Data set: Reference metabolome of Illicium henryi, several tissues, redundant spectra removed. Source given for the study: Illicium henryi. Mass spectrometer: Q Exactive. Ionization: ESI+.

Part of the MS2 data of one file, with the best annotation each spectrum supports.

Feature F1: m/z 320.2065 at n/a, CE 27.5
83.0496: 1000 C5H7O+;
113.0599: 169 C6H9O2+;
55.0550: 105 C4H7+;
81.0704: 68 C6H9+;
95.0495: 68 C6H7O+;
67.0549: 59 C5H7+;
93.0703: 51 C7H9+;
79.0546: 45 C6H7+;
91.0545: 45 C7H7+;
105.0701: 44 C8H9+;
69.0342: 40 C4H5O+
Call: C15H30NO6+; most likely C15H26O6 as [M+NH4]+. No structure assigned. Estimated probability 0.98.
Possible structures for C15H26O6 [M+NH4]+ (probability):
  ascr#3, CC(CCCCC=CC(=O)O)OC1OC(C)C(O)CC1O: 0.28
  oscr#3, CC1OC(OCCCCCCC=CC(=O)O)C(O)CC1O: 0.10
  CCOC(=O)C=CCCC(C)OC1OC(C)C(O)CC1O: 0.03
  not listed: 0.59

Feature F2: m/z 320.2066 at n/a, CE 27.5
81.0704: 1000 C6H9+;
71.0498: 951 C4H7O+;
93.0702: 930 C7H9+;
91.0547: 831 C7H7+;
55.0550: 612 C4H7+;
79.0548: 604 C6H7+;
95.0494: 602 C6H7O+;
67.0549: 517 C5H7+;
85.0652: 513 C5H9O+;
95.0858: 481 C7H11+;
83.0497: 442 C5H7O+;
75.0446: 392 C3H7O2+;
105.0702: 344 C8H9+;
72.0576: 315;
59.0499: 283 C3H7O+;
119.0860: 248 C9H11+;
87.0445: 131 C4H7O2+;
107.0859: 124 C8H11+;
97.0652: 120 C6H9O+;
53.0395: 118 C4H5+;
57.0343: 118 C3H5O+;
109.1012: 116 C8H13+;
141.0910: 98 C8H13O2+;
69.0706: 89 C5H9+;
111.0806: 85 C7H11O+;
55.0187: 83 C3H3O+;
121.1017: 78 C9H13+;
137.0958: 74 C9H13O+
Call: C15H30NO6+; most likely C15H26O6 as [M+NH4]+. No structure assigned. Estimated probability 0.85.

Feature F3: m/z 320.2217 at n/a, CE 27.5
320.2215: 1000 precursor;
93.0702: 130 C7H9+;
236.1276: 113 C13H18NO3+;
107.0857: 93 C8H11+;
81.0704: 81 C6H9+;
69.0705: 62 C5H9+;
121.1012: 61 C9H13+;
95.0858: 53 C7H11+;
79.0548: 50 C6H7+;
91.0546: 49 C7H7+;
135.1165: 47 C10H15+;
278.1743: 45;
67.0550: 40 C5H7+;
109.1015: 37 C8H13+;
119.0856: 37 C9H11+;
105.0701: 35 C8H9+;
95.0495: 32 C6H7O+;
55.0550: 30 C4H7+;
232.1695: 29 C15H22NO+;
56.0503: 28 C3H6N+;
98.0605: 26 C5H8NO+;
102.0552: 24 C4H8NO2+;
277.1675: 24 C16H23NO3+•;
196.0965: 21 C10H14NO3+;
222.1125: 20 C12H16NO3+;
59.0498: 19 C3H7O+;
145.1011: 19 C11H13+;
75.0446: 18 C3H7O2+
Call: Composition C19H30NO3+; not identified further. Estimated probability 1.00.

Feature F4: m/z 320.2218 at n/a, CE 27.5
320.2215: 1000 precursor;
93.0703: 133 C7H9+;
236.1279: 96 C13H18NO3+;
107.0858: 91 C8H11+;
81.0705: 65 C6H9+;
121.1012: 64 C9H13+;
278.1747: 60 C16H24NO3+;
91.0546: 52 C7H7+;
135.1169: 50 C10H15+;
79.0549: 48 C6H7+;
105.0701: 41 C8H9+;
95.0859: 40 C7H11+;
232.1692: 40 C15H22NO+;
119.0856: 39 C9H11+;
95.0495: 33 C6H7O+;
277.1682: 33 C16H23NO3+•;
69.0705: 31 C5H9+;
170.0810: 29 C8H12NO3+;
196.0970: 26 C10H14NO3+;
262.1437: 24 C15H20NO3+;
55.0550: 23 C4H7+;
67.0548: 23 C5H7+;
109.1014: 23 C8H13+;
222.1121: 22 C12H16NO3+;
56.0502: 20 C3H6N+;
102.0552: 19 C4H8NO2+;
117.0700: 18 C9H9+;
156.0657: 17 C7H10NO3+
Call: Composition C19H30NO3+; not identified further. Estimated probability 1.00.

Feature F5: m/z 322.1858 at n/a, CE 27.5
125.0961: 1000 C8H13O+;
107.0858: 806 C8H11+;
160.0755: 326 C10H10NO+;
85.0290: 130 C4H5O2+;
83.0497: 112 C5H7O+;
79.0548: 96 C6H7+;
81.0703: 81 C6H9+;
93.0704: 72 C7H9+;
69.0342: 70 C4H5O+;
105.0702: 63 C8H9+;
91.0548: 62 C7H7+;
61.0291: 50 C2H5O2+;
97.0650: 49 C6H9O+;
83.0860: 41 C6H11+;
97.0285: 40 C5H5O2+
Call: Composition C14H28NO7+; not identified further. Estimated probability 1.00.

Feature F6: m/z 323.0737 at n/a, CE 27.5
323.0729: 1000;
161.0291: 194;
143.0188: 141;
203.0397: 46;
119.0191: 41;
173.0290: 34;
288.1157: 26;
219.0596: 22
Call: Unknown.

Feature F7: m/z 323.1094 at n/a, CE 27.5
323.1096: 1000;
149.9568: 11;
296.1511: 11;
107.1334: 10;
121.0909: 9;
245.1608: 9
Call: No annotation.

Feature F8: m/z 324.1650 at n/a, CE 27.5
85.0653: 1000 C5H9O+;
145.0858: 297 C7H13O3+;
85.0289: 81 C4H5O2+
Call: C13H26NO8+; most likely C13H22O8 as [M+NH4]+. No structure assigned. Estimated probability 0.99.

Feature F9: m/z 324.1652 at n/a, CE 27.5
103.0393: 1000 C4H7O3+;
145.0858: 850 C7H13O3+;
85.0653: 571 C5H9O+;
127.0754: 416 C7H11O2+;
85.0289: 308 C4H5O2+;
81.0704: 165 C6H9+;
83.0860: 109 C6H11+;
55.0550: 96 C4H7+;
109.0651: 77 C7H9O+;
59.0499: 55 C3H7O+
Call: C13H26NO8+; most likely C13H22O8 as [M+NH4]+. No structure assigned. Estimated probability 0.94.

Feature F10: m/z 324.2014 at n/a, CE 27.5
109.1014: 1000 C8H13+;
145.1221: 487 C8H17O2+;
127.1117: 395 C8H15O+;
67.0549: 151 C5H7+;
69.0705: 116 C5H9+;
83.0860: 105 C6H11+;
85.0289: 105 C4H5O2+;
71.0498: 76;
191.0818: 61;
81.0704: 46 C6H9+;
69.0341: 45 C4H5O+
Call: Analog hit: 2-(hydroxymethyl)-6-(6-hydroxy-6-methyl-3-propan-2-ylcyclohex-3-en-1-yl)oxyoxane-3,4,5-triol | CC(C)C1=CCC(C)(O)C(OC2OC(CO)C(O)C(O)C2O)C1 | [M+NH4]+ | delta -26.0157 | -C2H2. Likely C14H26O7, observed as [M+NH4]+. The link is tentative.

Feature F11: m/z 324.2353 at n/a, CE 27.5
135.0804: 1000 C9H11O+;
324.2352: 128 precursor;
107.0857: 55 C8H11+;
105.0701: 44 C8H9+;
79.0548: 40 C6H7+
Call: Formula C19H33NOS ([M+H]+), rings plus double bonds: 4. No structure assigned.

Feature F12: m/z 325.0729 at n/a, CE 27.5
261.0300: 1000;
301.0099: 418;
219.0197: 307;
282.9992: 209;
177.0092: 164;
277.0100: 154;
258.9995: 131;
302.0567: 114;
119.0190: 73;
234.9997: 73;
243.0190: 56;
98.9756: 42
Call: Unknown.

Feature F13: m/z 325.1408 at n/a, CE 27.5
325.1402: 1000 precursor;
81.0704: 614 C6H9+;
105.0701: 557 C8H9+;
91.0546: 487 C7H7+;
93.0701: 443 C7H9+;
119.0858: 392 C9H11+;
79.0546: 390 C6H7+;
95.0859: 346 C7H11+;
133.1010: 338 C10H13+;
121.1010: 315 C9H13+;
83.0495: 305 C5H7O+;
67.0549: 193 C5H7+;
95.0496: 188 C6H7O+;
145.1016: 188 C11H13+;
55.0550: 163 C4H7+;
69.0341: 153 C4H5O+;
109.1016: 150 C8H13+;
167.0472: 147 C7H12KO2+;
107.0859: 146 C8H11+;
131.0852: 146 C10H11+;
147.1167: 119 C11H15+;
149.0957: 113 C10H13O+;
97.0645: 110 C6H9O+;
98.9749: 102;
56.9655: 99;
59.0502: 93 C3H7O+;
71.0500: 90 C4H7O+;
99.0445: 86 C5H7O2+
Call: Best formula C15H26O5 as [M+K]+; not identified further.

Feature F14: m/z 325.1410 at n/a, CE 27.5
325.1403: 1000 precursor;
151.0154: 869 C6H8KO2+;
79.0546: 352 C6H7+;
93.0701: 342 C7H9+;
91.0546: 328 C7H7+;
81.0704: 304 C6H9+;
95.0859: 303 C7H11+;
105.0699: 281 C8H9+;
107.0857: 242 C8H11+;
67.0548: 236 C5H7+;
95.0495: 221 C6H7O+;
131.0489: 201 C9H7O+;
119.0858: 124 C9H11+;
83.0497: 106 C5H7O+;
131.0859: 106 C10H11+;
145.1009: 106 C11H13+;
55.0550: 104 C4H7+;
69.0706: 88 C5H9+;
109.1019: 87 C8H13+;
97.0291: 84 C5H5O2+;
121.1010: 83 C9H13+;
133.1010: 80 C10H13+;
56.9657: 79;
159.1168: 77 C12H15+;
109.0650: 73 C7H9O+;
135.0801: 73 C9H11O+;
135.1173: 72 C10H15+;
71.0498: 67 C4H7O+
Call: Formula C15H26O5 ([M+K]+), rings plus double bonds: 3. No structure assigned.

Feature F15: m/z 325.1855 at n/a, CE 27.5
127.1117: 1000 C8H15O+;
71.0498: 513 C4H7O+;
145.1222: 179 C8H17O2+;
85.0289: 155 C4H5O2+;
85.0653: 150 C5H9O+;
59.0499: 104 C3H7O+;
109.1014: 82 C8H13+;
117.0912: 82 C6H13O2+;
127.0753: 73 C7H11O2+;
81.0704: 57 C6H9+;
67.0549: 56 C5H7+;
145.0857: 56 C7H13O3+;
101.0602: 50 C5H9O2+;
69.0341: 49 C4H5O+
Call: C14H29O8+; most likely C14H28O8 as [M+H]+. No structure assigned. Estimated probability 0.98.

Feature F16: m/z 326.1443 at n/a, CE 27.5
129.0545: 1000 C6H9O3+;
59.0499: 546 C3H7O+;
115.0391: 462 C5H7O3+;
147.0650: 315 C6H11O4+;
101.0600: 172 C5H9O2+;
87.0444: 165 C4H7O2+;
85.0289: 157 C4H5O2+;
97.0287: 54 C5H5O2+
Call: C12H24NO9+; most likely C12H20O9 as [M+NH4]+. No structure assigned. Estimated probability 0.95.

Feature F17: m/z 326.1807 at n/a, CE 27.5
85.0289: 1000 C4H5O2+;
69.0705: 563 C5H9+;
97.0287: 247 C5H5O2+;
145.0493: 232 C6H9O4+;
69.0342: 220 C4H5O+;
83.0860: 179 C6H11+;
127.0388: 158 C6H7O3+;
101.0964: 132 C6H13O+;
61.0291: 125 C2H5O2+;
55.0550: 115 C4H7+;
111.1171: 114 C8H15+;
147.1377: 108 C8H19O2+;
81.0340: 87 C5H5O+;
57.0343: 80 C3H5O+;
109.0285: 67 C6H5O2+;
163.0599: 67 C6H11O5+;
91.0394: 62 C3H7O3+;
147.1014: 47 C7H15O3+;
73.0290: 44 C3H5O2+;
99.0443: 44 C5H7O2+;
129.1275: 41 C8H17O+
Call: C13H28NO8+; most likely C13H24O8 as [M+NH4]+. No structure assigned. Estimated probability 1.00.

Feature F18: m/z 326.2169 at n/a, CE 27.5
69.0705: 1000 C5H9+;
85.0289: 690 C4H5O2+;
147.1377: 225 C8H19O2+;
111.1170: 221 C8H15+;
97.0287: 172 C5H5O2+;
145.0493: 158 C6H9O4+;
69.0342: 152 C4H5O+;
83.0861: 152 C6H11+;
55.0551: 148 C4H7+;
127.0390: 116 C6H7O3+;
61.0292: 87 C2H5O2+;
129.1273: 83 C8H17O+;
101.0964: 80 C6H13O+;
81.0339: 58 C5H5O+;
57.0343: 51 C3H5O+;
109.0288: 49 C6H5O2+;
163.0596: 43 C6H11O5+;
73.0289: 41 C3H5O2+
Call: C14H32NO7+; most likely C14H28O7 as [M+NH4]+. No structure assigned. Class: Fatty Acyls. Estimated probability 0.95.

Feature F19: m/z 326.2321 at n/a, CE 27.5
326.2320: 1000 precursor;
308.2215: 599 C18H30NO3+;
218.1901: 319 C15H24N+;
81.0704: 177 C6H9+;
121.1012: 163 C9H13+;
234.1848: 152 C15H24NO+;
93.0702: 149 C7H9+;
236.2004: 139 C15H26NO+;
107.0858: 138 C8H11+;
95.0859: 123 C7H11+;
105.0702: 119 C8H9+;
88.0399: 113 C3H6NO2+;
119.0856: 113 C9H11+;
216.1743: 98 C15H22N+;
238.1431: 89;
220.1333: 85;
161.1322: 83 C12H17+;
133.1010: 82 C10H13+;
145.1011: 76 C11H13+;
70.0657: 75 C4H8N+;
109.1015: 73 C8H13+;
135.1168: 68 C10H15+;
159.1167: 59 C12H15+;
55.0549: 55 C4H7+;
147.1168: 53 C11H15+;
79.0548: 52 C6H7+;
296.2222: 52 C17H30NO3+;
69.0704: 49 C5H9+
Call: C18H32NO4+; most likely C18H31NO4 as [M+H]+. No structure assigned. Estimated probability 0.72.

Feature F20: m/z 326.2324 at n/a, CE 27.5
105.0702: 1000 C8H9+;
91.0546: 844 C7H7+;
131.0855: 775 C10H11+;
93.0702: 681 C7H9+;
157.1010: 617 C12H13+;
81.0702: 602 C6H9+;
119.0856: 572 C9H11+;
145.1012: 518 C11H13+;
79.0547: 515 C6H7+;
107.0858: 504 C8H11+;
129.0698: 504 C10H9+;
143.0854: 455 C11H11+;
95.0858: 438 C7H11+;
67.0549: 435 C5H7+;
142.0774: 428 C11H10+•;
117.0700: 423 C9H9+;
71.0497: 390 C4H7O+;
133.1010: 342 C10H13+;
97.0652: 322 C6H9O+;
155.0848: 317 C12H11+;
99.0443: 280 C5H7O2+;
171.1171: 276 C13H15+;
128.0615: 268 C10H8+•;
147.1169: 259 C11H15+;
55.0550: 246 C4H7+;
95.0494: 242 C6H7O+;
197.1327: 218 C15H17+;
109.0652: 217 C7H9O+
Call: Composition C18H32NO4+; not identified further. Estimated probability 1.00.

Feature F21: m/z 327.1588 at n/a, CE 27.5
286.1196: 1000 C17H18O4+•;
257.0804: 970 C15H13O4+;
239.0700: 908 C15H11O3+;
207.0440: 467;
211.0753: 409 C14H11O2+;
271.0959: 321 C16H15O4+;
196.0518: 306 C13H8O2+•;
242.0570: 268 C14H10O4+•;
221.0594: 147;
197.0597: 141 C13H9O2+;
81.0705: 125 C6H9+;
183.0807: 121 C13H11O+;
254.0929: 121;
253.0854: 108 C16H13O3+;
93.0703: 107 C7H9+;
263.1063: 107 C18H15O2+;
165.0695: 101 C13H9+;
225.0905: 89 C15H13O2+;
83.0499: 83 C5H7O+;
105.0704: 80 C8H9+;
227.0341: 77 C13H7O4+;
223.0747: 76;
235.1115: 71 C17H15O+;
107.0856: 70 C8H11+;
295.1346: 70;
193.0649: 61 C14H9O+;
95.0859: 59 C7H11+;
119.0856: 59 C9H11+
Call: Composition C20H23O4+; not identified further. Estimated probability 1.00.

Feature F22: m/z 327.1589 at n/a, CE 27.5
137.0596: 1000 C8H9O2+;
163.0751: 291 C10H11O2+;
133.0647: 233 C9H9O+;
131.0491: 197 C9H7O+;
103.0545: 174 C8H7+;
105.0703: 100 C8H9+;
135.0804: 100 C9H11O+;
122.0365: 96;
151.0754: 93 C9H11O2+;
145.0648: 86 C10H9O+;
121.0648: 60 C8H9O+;
295.1326: 58 C19H19O3+;
91.0546: 41 C7H7+;
241.1038: 41
Call: Composition C20H23O4+; not identified further. Estimated probability 1.00.
Possible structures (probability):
  Secoisolariciresinol, COc1cc(CC(CO)C(CO)Cc2ccc(O)c(OC)c2)ccc1O as [M+H-2H2O]+: 0.30
  COc1ccc2c(c1)CC(C1COc3ccc(OC)cc3C1)CO2 as [M+H]+: 0.03
  not listed: 0.67
